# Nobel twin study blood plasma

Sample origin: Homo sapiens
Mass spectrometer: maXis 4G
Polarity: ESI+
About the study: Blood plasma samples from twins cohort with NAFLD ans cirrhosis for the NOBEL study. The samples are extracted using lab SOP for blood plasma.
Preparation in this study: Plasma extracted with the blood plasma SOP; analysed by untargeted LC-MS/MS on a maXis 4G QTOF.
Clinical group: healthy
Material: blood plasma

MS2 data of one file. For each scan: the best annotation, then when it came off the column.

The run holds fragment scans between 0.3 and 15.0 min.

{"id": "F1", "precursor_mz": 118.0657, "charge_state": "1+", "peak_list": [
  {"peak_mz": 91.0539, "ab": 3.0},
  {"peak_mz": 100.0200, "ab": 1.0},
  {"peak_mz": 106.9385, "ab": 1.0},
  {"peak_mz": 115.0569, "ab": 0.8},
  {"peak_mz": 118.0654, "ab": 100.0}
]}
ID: Composition C8H8N+; not identified further. Confidence 0.98. Retention time: 98 s.
Peak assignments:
  91.0539: C7H7+
  118.0654: C8H8N+ precursor

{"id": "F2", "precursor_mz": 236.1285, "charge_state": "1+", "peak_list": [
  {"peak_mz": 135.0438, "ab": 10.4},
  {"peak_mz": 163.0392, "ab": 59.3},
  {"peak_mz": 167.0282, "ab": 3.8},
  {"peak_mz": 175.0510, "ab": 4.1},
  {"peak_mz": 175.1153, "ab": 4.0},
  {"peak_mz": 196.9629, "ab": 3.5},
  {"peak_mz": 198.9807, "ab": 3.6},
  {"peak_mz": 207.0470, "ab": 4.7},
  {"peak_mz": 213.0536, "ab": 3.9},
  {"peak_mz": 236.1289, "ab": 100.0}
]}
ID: Composition C13H18NO3+; not identified further. Confidence 0.97. Retention time: 245 s.
Peak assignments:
  135.0438: C8H7O2+
  163.0392: C9H7O3+
  236.1289: C13H18NO3+ precursor

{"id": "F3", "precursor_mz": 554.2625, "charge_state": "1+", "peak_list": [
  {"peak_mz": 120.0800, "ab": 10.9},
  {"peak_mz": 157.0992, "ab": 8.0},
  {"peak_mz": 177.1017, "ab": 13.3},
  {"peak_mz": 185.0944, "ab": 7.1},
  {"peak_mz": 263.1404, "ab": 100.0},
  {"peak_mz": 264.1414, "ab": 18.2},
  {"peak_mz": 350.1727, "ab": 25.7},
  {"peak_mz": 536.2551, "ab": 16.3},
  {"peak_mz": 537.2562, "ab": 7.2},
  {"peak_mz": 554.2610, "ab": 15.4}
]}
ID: C28H36N5O7+; most likely C28H35N5O7 as [M+H]+. No structure assigned. Confidence 0.95. Retention time: 179 s.
Peak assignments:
  120.0800: C8H10N+
  263.1404: C14H19N2O3+
  350.1727: C17H24N3O5+
  536.2551: C28H34N5O6+
  554.2610: C28H36N5O7+ precursor
Possible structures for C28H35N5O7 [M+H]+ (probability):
  NCC(=O)NC(Cc1ccccc1)C(=O)NC(CO)C(=O)N1CCCC1C(=O)NC(Cc1ccccc1)C(=O)O 0.57
  something else 0.43

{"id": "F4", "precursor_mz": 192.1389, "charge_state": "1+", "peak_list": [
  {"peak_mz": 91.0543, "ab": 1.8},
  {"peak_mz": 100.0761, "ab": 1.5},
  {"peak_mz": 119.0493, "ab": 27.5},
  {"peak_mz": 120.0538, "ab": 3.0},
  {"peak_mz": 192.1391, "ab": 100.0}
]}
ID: Composition C12H18NO+; not identified further. Confidence 1.00. Retention time: 271 s.
Peak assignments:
  91.0543: C7H7+
  100.0761: C5H10NO+
  119.0493: C8H7O+
  192.1391: C12H18NO+ precursor

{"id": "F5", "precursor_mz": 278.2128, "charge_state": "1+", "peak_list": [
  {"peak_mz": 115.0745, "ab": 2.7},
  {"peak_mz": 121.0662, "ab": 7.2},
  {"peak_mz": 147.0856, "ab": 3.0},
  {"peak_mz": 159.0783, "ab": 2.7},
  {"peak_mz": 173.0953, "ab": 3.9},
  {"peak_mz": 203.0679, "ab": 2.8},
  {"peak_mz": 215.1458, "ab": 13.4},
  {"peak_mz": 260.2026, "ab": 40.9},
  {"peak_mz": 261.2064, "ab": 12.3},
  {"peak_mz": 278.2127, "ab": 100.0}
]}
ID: C17H28NO2+; most likely C17H27NO2 as [M+H]+. No structure assigned. Confidence 0.98. Retention time: 183 s.
Peak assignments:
  115.0745: C6H11O2+
  121.0662: C8H9O+
  260.2026: C17H26NO+
  278.2127: C17H28NO2+ precursor
Possible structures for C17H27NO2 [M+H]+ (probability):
  COc1cccc(C2(O)CCCCC2CCN(C)C)c1 0.38
  Venlafaxine, COc1ccc(C(CN(C)C)C2(O)CCCCC2)cc1 0.11
  something else 0.51

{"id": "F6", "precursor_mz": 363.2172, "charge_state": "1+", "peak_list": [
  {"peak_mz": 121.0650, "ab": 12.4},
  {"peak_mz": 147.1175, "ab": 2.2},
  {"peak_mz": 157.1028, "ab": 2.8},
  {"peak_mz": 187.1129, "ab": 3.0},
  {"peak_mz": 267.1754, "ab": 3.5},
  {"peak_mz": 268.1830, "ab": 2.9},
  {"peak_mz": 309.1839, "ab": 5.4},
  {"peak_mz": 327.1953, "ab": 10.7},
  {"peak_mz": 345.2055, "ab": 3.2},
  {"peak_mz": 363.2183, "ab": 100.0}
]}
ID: [M+H]+ of C21H30O5. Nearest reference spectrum Hydrocortisone, CC12CC(O)C3C(CCC4=CC(=O)CCC43C)C1CCC2(O)C(=O)CO; the fit is partial, so an isomer is as likely. Retention time: 224 s.
Peak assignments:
  121.0650: C8H9O+
  147.1175: C11H15+
  157.1028: C12H13+
  187.1129: C13H15O+
  267.1754: C19H23O+
  309.1839: C21H25O2+
  327.1953: C21H27O3+
  345.2055: C21H29O4+
  363.2183: C21H31O5+ precursor

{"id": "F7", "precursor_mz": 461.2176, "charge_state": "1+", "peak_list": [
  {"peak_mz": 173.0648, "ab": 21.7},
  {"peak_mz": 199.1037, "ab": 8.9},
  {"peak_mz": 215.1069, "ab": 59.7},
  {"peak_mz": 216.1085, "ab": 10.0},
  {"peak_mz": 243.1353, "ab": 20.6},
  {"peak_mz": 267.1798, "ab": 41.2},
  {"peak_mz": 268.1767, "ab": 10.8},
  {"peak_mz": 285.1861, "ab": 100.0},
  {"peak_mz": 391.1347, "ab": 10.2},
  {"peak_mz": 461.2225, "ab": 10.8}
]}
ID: Composition C25H33O8+; not identified further. Confidence 0.90. Retention time: 315 s.
Peak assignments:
  215.1069: C14H15O2+
  285.1861: C19H25O2+
  461.2225: C25H33O8+ precursor

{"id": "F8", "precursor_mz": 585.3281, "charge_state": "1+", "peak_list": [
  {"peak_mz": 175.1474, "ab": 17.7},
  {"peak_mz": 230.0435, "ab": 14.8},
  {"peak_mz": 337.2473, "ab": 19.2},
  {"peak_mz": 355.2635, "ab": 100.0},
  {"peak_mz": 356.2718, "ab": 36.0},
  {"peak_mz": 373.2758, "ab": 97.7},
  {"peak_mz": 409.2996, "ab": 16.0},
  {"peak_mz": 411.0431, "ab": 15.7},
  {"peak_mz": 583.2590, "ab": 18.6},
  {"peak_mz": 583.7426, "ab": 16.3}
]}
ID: Composition C30H49O11+; not identified further. Confidence 0.99. Retention time: 272 s.
Peak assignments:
  175.1474: C13H19+
  230.0435: C9H10O7+•
  355.2635: C24H35O2+
  356.2718: C24H36O2+•
  373.2758: C24H37O3+
Possible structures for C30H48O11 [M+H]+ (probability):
  Cholic acid glucuronide, CC(CCC(=O)O)C1CCC2C3C(O)CC4CC(OC5OC(C(=O)O)C(O)C(O)C5O)CCC4(C)C3CC(O)C12C 0.10
  hyocholate 6-O-(beta-glucuronate), CC(CCC(=O)O)C1CCC2C3C(O)C(OC4OC(C(=O)O)C(O)C(O)C4O)C4CC(O)CCC4(C)C3CCC12C 0.04
  something else 0.86
